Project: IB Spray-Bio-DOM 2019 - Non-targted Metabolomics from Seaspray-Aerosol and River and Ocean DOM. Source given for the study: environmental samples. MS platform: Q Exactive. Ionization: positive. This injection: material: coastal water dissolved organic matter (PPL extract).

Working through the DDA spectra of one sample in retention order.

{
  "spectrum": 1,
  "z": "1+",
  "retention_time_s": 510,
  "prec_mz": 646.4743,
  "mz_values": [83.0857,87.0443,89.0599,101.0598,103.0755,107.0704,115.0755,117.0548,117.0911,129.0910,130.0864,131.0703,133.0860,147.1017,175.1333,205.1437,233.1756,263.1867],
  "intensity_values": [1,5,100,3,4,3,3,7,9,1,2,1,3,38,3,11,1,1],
  "label": ["","C4H7O2+","C4H9O2+","","C5H11O2+","","","C5H9O3+","C6H13O2+","","","","","C7H15O3+","","C10H21O4+","",""]
}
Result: Ion C31H68NO12+, likely [M+NH4]+ of C31H64O12; structure open. Confidence 0.96.
Chance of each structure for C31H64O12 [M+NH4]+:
0.13 CC(CO)OCC(C)OCC(C)OCC(C)OCC(C)OCC(C)OCC(C)OCC(C)OCC(C)OCCOCCO (in silico)
0.06 COCC(O)COC(C)COC(C)COC(C)COC(C)COC(C)COC(C)COC(C)COC(C)COC(C)CO
0.03 CC(O)COC(C)COC(C)COC(C)COC(C)COC(C)COC(C)COC(C)COC(C)COCCOCCO (in silico)
0.78 other

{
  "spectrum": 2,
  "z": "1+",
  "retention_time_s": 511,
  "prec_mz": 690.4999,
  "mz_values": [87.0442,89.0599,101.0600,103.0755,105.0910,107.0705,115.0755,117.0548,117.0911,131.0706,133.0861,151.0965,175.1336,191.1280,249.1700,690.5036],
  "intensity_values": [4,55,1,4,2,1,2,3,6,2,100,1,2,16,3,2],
  "label": ["C4H7O2+","C4H9O2+","","C5H11O2+","","","","","C6H13O2+","","","","","C9H19O4+","","C33H72NO13+ (precursor)"]
}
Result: Ion C33H72NO13+, likely [M+NH4]+ of C33H68O13; structure open. Likely class: Organooxygen compounds. Confidence 0.91.

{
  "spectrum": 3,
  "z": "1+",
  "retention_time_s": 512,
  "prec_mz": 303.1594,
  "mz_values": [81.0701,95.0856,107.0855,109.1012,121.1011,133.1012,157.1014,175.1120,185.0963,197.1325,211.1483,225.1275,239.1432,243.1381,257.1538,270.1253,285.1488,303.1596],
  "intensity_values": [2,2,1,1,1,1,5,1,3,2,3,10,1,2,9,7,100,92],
  "label": ["","","","","","","C12H13+","","","","","C16H17O+","","","C17H21O2+","","C18H21O3+","C18H23O4+ (precursor)"]
}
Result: Ion formula C18H23O4+; adduct and structure open. Confidence 1.00.

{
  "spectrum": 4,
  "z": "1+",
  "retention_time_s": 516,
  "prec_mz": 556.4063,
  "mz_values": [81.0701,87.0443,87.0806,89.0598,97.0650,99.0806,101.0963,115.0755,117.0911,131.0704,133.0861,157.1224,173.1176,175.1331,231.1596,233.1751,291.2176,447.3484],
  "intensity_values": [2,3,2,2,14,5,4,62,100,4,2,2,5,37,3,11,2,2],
  "label": ["","","","","C6H9O+","C6H11O+","","C6H11O2+","C6H13O2+","","","","C9H17O3+","C9H19O3+","","C12H25O4+","",""]
}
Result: Ion C27H58NO10+, likely [M+NH4]+ of C27H54O10; structure open. Confidence 0.96.

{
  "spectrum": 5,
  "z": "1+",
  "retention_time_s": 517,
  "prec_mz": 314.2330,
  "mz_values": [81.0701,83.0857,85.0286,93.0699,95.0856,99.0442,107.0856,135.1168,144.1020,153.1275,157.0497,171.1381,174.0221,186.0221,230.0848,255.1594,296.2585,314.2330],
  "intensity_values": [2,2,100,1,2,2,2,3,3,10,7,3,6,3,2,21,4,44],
  "label": ["","","C4H5O2+","","","","","","","C10H17O+","C7H9O4+","","","","","C14H23O4+","","C17H32NO4+ (precursor)"]
}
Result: Level 3: CAR 10:1 | C17H31NO4 | [M+H]+.

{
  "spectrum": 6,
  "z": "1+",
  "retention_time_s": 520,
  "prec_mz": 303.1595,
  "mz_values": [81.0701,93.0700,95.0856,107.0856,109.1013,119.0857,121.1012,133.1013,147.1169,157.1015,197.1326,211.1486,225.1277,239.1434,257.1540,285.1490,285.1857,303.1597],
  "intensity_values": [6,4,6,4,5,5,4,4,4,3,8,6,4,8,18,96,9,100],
  "label": ["C6H9+","C7H9+","C7H11+","C8H11+","C8H13+","C9H11+","C9H13+","","","","C15H17+","C16H19+","","C17H19O+","C17H21O2+","C18H21O3+","","C18H23O4+ (precursor)"]
}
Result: Ion formula C18H23O4+; adduct and structure open. Confidence 0.99.

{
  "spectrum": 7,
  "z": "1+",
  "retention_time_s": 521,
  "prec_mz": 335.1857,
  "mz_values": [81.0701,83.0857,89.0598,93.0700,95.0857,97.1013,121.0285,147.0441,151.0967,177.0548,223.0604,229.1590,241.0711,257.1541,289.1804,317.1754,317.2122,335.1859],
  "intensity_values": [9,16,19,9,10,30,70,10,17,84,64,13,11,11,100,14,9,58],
  "label": ["C6H9+","C6H11+","","C7H9+","C7H11+","C7H13+","C7H5O2+","C9H7O2+","C6H15O4+","C10H9O3+","C11H11O5+","C16H21O+","","C17H21O2+","C18H25O3+","C19H25O4+","","C19H27O5+ (precursor)"]
}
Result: Ion formula C19H27O5+; adduct and structure open. Confidence 0.97.

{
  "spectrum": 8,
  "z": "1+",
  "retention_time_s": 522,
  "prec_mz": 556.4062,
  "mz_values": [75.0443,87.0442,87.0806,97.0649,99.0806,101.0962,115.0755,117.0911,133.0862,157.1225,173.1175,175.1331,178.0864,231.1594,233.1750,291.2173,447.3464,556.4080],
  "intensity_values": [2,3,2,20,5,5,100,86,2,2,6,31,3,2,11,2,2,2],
  "label": ["","","","C6H9O+","C6H11O+","C6H13O+","C6H11O2+","C6H13O2+","","","C9H17O3+","C9H19O3+","","","C12H25O4+","","","C27H58NO10+ (precursor)"]
}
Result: Ion C27H58NO10+, likely [M+NH4]+ of C27H54O10; structure open. Confidence 0.97.

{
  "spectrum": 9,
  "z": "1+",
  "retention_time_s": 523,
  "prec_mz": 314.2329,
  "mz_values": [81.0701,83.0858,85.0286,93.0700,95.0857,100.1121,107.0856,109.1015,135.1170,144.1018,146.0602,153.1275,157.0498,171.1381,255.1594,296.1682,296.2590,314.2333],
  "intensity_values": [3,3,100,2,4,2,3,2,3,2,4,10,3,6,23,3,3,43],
  "label": ["","","C4H5O2+","","","","","","","","","C10H17O+","","C10H19O2+","C14H23O4+","","","C17H32NO4+ (precursor)"]
}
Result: Fragments are those of a acylcarnitine. Mass fits CAR 10:1, C17H31NO4, as [M+H]+.

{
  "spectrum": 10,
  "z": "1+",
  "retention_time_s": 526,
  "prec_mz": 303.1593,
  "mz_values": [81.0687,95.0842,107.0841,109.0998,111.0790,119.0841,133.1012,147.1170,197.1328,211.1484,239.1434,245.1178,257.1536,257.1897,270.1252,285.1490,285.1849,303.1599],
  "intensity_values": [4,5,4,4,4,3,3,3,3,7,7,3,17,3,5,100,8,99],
  "label": ["","","","","","","","","","C16H19+","C17H19O+","","C17H21O2+","","","C18H21O3+","","C18H23O4+ (precursor)"]
}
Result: Ion formula C18H23O4+; adduct and structure open. Confidence 0.99.

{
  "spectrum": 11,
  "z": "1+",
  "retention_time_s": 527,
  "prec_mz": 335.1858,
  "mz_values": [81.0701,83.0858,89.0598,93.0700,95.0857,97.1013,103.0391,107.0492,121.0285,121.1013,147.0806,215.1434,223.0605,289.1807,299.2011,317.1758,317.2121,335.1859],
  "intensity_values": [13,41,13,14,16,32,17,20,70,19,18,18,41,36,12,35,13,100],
  "label": ["C6H9+","C6H11+","","C7H9+","C7H11+","C7H13+","C4H7O3+","C7H7O+","C7H5O2+","C9H13+","C10H11O+","C15H19O+","C11H11O5+","C18H25O3+","","C19H25O4+","","C19H27O5+ (precursor)"]
}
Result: Ion formula C19H27O5+; adduct and structure open. Confidence 0.97.

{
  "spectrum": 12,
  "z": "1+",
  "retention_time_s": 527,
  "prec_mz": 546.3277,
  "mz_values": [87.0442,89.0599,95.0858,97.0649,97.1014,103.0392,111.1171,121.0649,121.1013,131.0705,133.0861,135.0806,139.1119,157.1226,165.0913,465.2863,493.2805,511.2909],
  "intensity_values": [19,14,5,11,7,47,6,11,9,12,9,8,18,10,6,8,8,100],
  "label": ["C4H7O2+","C4H9O2+","C7H11+","C6H9O+","C7H13+","C4H7O3+","C8H15+","C8H9O+","C9H13+","C6H11O3+","","C9H11O+","C9H15O+","C9H17O2+","C10H13O2+","C26H41O7+","C27H41O8+","C27H43O9+"]
}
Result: Ion C27H48NO10+, likely [M+NH4]+ of C27H44O10; structure open. Confidence 0.98.

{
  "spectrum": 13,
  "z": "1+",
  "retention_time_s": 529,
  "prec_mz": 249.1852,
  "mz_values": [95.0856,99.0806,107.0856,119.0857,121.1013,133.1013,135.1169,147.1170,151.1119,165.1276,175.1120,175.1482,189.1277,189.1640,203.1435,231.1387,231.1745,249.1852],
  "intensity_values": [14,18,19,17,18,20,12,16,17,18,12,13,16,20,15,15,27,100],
  "label": ["C7H11+","C6H11O+","C8H11+","C9H11+","C9H13+","","C10H15+","C11H15+","C10H15O+","C11H17O+","C12H15O+","C13H19+","C13H17O+","C14H21+","C14H19O+","","C16H23O+","C16H25O2+ (precursor)"]
}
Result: Ion formula C16H25O2+; adduct and structure open. Confidence 1.00.

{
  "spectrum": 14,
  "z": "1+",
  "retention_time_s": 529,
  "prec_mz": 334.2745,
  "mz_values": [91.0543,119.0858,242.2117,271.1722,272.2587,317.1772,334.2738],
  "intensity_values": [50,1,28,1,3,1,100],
  "label": ["C7H7+","","C14H28NO2+","","","","C21H36NO2+ (precursor)"]
}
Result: Ion C21H36NO2+, likely [M]+ of C21H36NO2; structure open. Likely class: Benzene and substituted derivatives. Confidence 0.92.
Chance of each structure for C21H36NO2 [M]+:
0.19 C[N+](C)(CCCCCCCCCCCC(=O)O)Cc1ccccc1 (in silico)
0.05 benzyl-(2-decoxy-2-oxoethyl)-dimethylazanium, CCCCCCCCCCOC(=O)C[N+](C)(C)Cc1ccccc1
0.76 other

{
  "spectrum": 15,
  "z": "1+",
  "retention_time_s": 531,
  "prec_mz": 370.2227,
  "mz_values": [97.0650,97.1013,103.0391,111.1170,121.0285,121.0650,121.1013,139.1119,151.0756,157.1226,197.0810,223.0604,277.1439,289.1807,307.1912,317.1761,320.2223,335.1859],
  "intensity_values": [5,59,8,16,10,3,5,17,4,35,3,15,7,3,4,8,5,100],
  "label": ["C6H9O+","C7H13+","C4H7O3+","C8H15+","C7H5O2+","","C9H13+","C9H15O+","C9H11O2+","C9H17O2+","","","C16H21O4+","","C18H27O4+","C19H25O4+","","C19H27O5+"]
}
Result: Ion C19H32NO6+, likely [M+NH4]+ of C19H28O6; structure open. Confidence 0.97.

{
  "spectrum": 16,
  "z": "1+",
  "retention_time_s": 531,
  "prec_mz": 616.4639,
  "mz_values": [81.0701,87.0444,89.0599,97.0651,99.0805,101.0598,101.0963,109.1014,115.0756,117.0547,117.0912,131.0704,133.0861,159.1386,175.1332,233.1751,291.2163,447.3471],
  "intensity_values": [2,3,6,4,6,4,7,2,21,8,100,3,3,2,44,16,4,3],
  "label": ["","","C4H9O2+","","C6H11O+","","C6H13O+","","C6H11O2+","C5H9O3+","C6H13O2+","","","","C9H19O3+","C12H25O4+","",""]
}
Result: [M+NH4]+ of C30H62O11: PPG (10), CC(O)COC(C)COC(C)COC(C)COC(C)COC(C)COC(C)COC(C)COC(C)COC(C)CO, or an isomer much like it. Likely class: Organooxygen compounds. Confidence 0.94.
Chance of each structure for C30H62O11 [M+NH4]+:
0.47 PPG (10), CC(O)COC(C)COC(C)COC(C)COC(C)COC(C)COC(C)COC(C)COC(C)COC(C)CO
0.10 CC(O)COC(C)COC(C)COC(C)COC(C)COCC(C)OCC(C)OCC(C)OCC(C)OCC(C)O
0.43 other

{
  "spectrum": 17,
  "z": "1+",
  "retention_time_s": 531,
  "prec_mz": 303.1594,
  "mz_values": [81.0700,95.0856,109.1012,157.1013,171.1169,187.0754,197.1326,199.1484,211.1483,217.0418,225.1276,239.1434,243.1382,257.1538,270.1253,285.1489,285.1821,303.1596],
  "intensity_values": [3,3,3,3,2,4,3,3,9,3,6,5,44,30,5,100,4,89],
  "label": ["","","","","","","","","C16H19+","","C16H17O+","C17H19O+","C16H19O2+","C17H21O2+","","C18H21O3+","","C18H23O4+ (precursor)"]
}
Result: Ion formula C18H23O4+; adduct and structure open. Confidence 0.99.

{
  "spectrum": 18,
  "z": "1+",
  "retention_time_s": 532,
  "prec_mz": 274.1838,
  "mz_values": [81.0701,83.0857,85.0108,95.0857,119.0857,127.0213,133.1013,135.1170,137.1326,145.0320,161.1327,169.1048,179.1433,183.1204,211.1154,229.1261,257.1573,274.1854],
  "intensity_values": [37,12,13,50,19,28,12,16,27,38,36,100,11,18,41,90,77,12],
  "label": ["C6H9+","C6H11+","C4H5S+","C7H11+","C9H11+","C6H7OS+","","C10H15+","C10H17+","C6H9O2S+","C12H17+","C10H17S+","C12H19O+","C11H19S+","C12H19OS+","C12H21O2S+","C14H25O2S+","C14H28NO2S+ (precursor)"]
}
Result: Ion formula C14H28NO2S+; adduct and structure open. Confidence 0.93.

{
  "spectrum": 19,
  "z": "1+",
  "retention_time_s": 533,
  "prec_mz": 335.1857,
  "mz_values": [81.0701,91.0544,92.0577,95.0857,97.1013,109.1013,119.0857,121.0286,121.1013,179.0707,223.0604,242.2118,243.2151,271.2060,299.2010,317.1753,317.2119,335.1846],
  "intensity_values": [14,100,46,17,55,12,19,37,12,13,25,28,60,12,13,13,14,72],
  "label": ["C6H9+","C7H7+","","C7H11+","C7H13+","C8H13+","C9H11+","C7H5O2+","C9H13+","C10H11O3+","C11H11O5+","","","","","C19H25O4+","","C19H27O5+ (precursor)"]
}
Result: Ion formula C19H27O5+; adduct and structure open. Confidence 0.96.

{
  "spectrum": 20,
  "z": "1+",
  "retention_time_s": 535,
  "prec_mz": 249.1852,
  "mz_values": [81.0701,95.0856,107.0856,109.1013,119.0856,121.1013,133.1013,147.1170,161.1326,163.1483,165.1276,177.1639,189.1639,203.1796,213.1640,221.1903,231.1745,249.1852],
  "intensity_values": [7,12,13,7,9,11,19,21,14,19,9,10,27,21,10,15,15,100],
  "label": ["C6H9+","C7H11+","C8H11+","C8H13+","C9H11+","C9H13+","","C11H15+","C12H17+","C12H19+","C11H17O+","C13H21+","C14H21+","C15H23+","C16H21+","C15H25O+","C16H23O+","C16H25O2+ (precursor)"]
}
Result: Ion formula C16H25O2+; adduct and structure open. Confidence 1.00.

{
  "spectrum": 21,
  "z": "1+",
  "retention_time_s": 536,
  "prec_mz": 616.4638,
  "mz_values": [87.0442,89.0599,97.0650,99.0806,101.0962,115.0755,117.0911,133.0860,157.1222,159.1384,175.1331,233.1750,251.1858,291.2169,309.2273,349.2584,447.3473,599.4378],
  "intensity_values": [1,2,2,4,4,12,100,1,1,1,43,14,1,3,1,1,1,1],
  "label": ["","","","C6H11O+","","C6H11O2+","C6H13O2+","","","","C9H19O3+","C12H25O4+","","","","","",""]
}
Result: [M+NH4]+ of C30H62O11: PPG (10), CC(O)COC(C)COC(C)COC(C)COC(C)COC(C)COC(C)COC(C)COC(C)COC(C)CO, or an isomer much like it. Likely class: Organooxygen compounds. Confidence 0.95.
Chance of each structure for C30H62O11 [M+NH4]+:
0.48 PPG (10), CC(O)COC(C)COC(C)COC(C)COC(C)COC(C)COC(C)COC(C)COC(C)COC(C)CO
0.10 CC(O)COC(C)COC(C)COC(C)COC(C)COCC(C)OCC(C)OCC(C)OCC(C)OCC(C)O
0.42 other

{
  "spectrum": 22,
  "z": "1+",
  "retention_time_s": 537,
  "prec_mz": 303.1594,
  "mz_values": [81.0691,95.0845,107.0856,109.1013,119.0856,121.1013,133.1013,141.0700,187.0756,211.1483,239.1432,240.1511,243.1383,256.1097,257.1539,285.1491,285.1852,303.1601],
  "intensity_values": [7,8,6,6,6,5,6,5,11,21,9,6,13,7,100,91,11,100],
  "label": ["C6H9+","","C8H11+","C8H13+","C9H11+","C9H13+","","C11H9+","C12H11O2+","C16H19+","C17H19O+","","","","C17H21O2+","C18H21O3+","","C18H23O4+ (precursor)"]
}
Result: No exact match. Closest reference: Gibberellin A12, C=C1CC23CC1CCC2C1(C)CCCC(C)(C(=O)O)C1C3C(=O)O ([M+H]+ 333.2060), shifted by -30.0470 (-C2H6). Likely C18H22O4, observed as [M+H]+. The formula is firmer than the structure.

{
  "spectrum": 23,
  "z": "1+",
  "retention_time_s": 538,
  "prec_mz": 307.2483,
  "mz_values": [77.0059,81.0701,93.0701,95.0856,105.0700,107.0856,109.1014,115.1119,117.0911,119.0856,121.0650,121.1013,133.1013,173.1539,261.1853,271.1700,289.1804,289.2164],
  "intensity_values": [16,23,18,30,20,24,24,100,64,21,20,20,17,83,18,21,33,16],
  "label": ["","C6H9+","C7H9+","C7H11+","C8H9+","C8H11+","C8H13+","C7H15O+","C6H13O2+","C9H11+","C8H9O+","C9H13+","","C10H21O2+","","","",""]
}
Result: Ion C16H35O5+, likely [M+H]+ of C16H34O5; structure open. Likely class: Organooxygen compounds. Confidence 0.95.
Chance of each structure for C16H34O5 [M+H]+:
0.09 CCCCOCC(C)OCC(C)OCC(C)OCC(C)O
0.03 2-[2-[2-(2-butoxypropoxy)propoxy]propoxy]propan-1-ol, CCCCOC(C)COC(C)COC(C)COC(C)CO
0.88 other

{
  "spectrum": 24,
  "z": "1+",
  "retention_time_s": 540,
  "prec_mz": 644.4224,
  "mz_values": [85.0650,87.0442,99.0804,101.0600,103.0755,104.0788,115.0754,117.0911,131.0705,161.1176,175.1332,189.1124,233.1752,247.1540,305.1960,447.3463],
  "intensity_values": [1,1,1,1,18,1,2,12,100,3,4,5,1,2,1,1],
  "label": ["","","","","C5H11O2+","","","C6H13O2+","C6H11O3+","","","C9H17O4+","","","",""]
}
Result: Ion C30H62NO13+, likely [M+NH4]+ of C30H58O13; structure open. Likely class: Carboxylic acids and derivatives. Confidence 0.98.

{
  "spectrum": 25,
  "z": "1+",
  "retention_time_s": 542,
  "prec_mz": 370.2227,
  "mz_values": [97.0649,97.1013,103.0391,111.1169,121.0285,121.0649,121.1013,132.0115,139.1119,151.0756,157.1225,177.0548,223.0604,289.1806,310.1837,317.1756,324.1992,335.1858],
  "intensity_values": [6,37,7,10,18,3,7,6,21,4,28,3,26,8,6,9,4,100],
  "label": ["C6H9O+","C7H13+","C4H7O3+","C8H15+","C7H5O2+","","C9H13+","","C9H15O+","","C9H17O2+","","","C18H25O3+","","C19H25O4+","","C19H27O5+"]
}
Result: Ion C19H32NO6+, likely [M+NH4]+ of C19H28O6; structure open. Confidence 0.97.

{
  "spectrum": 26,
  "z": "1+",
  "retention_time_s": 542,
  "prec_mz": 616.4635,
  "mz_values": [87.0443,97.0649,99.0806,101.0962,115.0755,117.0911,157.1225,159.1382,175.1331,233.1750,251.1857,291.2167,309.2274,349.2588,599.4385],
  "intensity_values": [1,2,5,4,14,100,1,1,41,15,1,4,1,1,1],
  "label": ["","","C6H11O+","C6H13O+","C6H11O2+","C6H13O2+","","","C9H19O3+","C12H25O4+","","","","",""]
}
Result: [M+NH4]+ of C30H62O11: PPG (10), CC(O)COC(C)COC(C)COC(C)COC(C)COC(C)COC(C)COC(C)COC(C)COC(C)CO, or an isomer much like it. Likely class: Organooxygen compounds. Confidence 0.95.
Chance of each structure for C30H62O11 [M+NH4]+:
0.48 PPG (10), CC(O)COC(C)COC(C)COC(C)COC(C)COC(C)COC(C)COC(C)COC(C)COC(C)CO
0.10 CC(O)COC(C)COC(C)COC(C)COC(C)COCC(C)OCC(C)OCC(C)OCC(C)OCC(C)O
0.42 other

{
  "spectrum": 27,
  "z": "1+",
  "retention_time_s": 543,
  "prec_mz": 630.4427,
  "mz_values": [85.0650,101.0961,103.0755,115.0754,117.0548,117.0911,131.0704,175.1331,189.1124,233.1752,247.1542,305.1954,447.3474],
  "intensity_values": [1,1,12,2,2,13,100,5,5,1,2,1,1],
  "label": ["","","C5H11O2+","","","C6H13O2+","C6H11O3+","C9H19O3+","C9H17O4+","","","",""]
}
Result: Ion C30H64NO12+, likely [M+NH4]+ of C30H60O12; structure open. Confidence 0.96.
Chance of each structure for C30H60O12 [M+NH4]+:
0.09 CC(O)COC(C)COC(C)COC(C)COC(C)COC(C)COC(C)COC(C)COC(C)COC(C)C(=O)O (in silico)
0.06 CC(O)COC(C)COC(C)COC(C)COC(C)COC(C)COC(C)COC(C)COC(C)COCCC(=O)O
0.85 other

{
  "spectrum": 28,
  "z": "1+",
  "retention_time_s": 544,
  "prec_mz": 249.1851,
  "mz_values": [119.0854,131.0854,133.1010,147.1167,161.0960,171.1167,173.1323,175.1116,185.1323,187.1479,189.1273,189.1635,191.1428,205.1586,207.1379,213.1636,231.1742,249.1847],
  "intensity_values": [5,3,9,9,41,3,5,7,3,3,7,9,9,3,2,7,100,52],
  "label": ["C9H11+","","","C11H15+","C11H13O+","","C13H17+","C12H15O+","","","C13H17O+","C14H21+","C13H19O+","","","C16H21+","C16H23O+","C16H25O2+ (precursor)"]
}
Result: Ion C16H25O2+, likely [M+H]+ of C16H24O2; structure open. Confidence 0.97.
Chance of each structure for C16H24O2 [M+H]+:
0.13 CC1=C2CC3CC(CO)C(C)C2(CC1=O)C3(C)C
0.08 CCCC1CCC2=C(CCC3(C)C2=CCC3O)O1
0.04 CC1(C)CCCC2(C)C1=CC(=O)C1(C)OCCC21
0.75 other

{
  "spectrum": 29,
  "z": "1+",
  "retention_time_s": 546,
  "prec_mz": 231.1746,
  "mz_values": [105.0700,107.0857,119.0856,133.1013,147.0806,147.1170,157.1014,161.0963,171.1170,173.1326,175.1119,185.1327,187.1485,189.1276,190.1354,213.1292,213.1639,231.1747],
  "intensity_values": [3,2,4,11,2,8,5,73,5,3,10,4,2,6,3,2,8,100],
  "label": ["C8H9+","","C9H11+","","","C11H15+","C12H13+","C11H13O+","C13H15+","C13H17+","C12H15O+","C14H17+","","C13H17O+","","","C16H21+","C16H23O+ (precursor)"]
}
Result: Ion formula C16H23O+; adduct and structure open. Confidence 0.99.
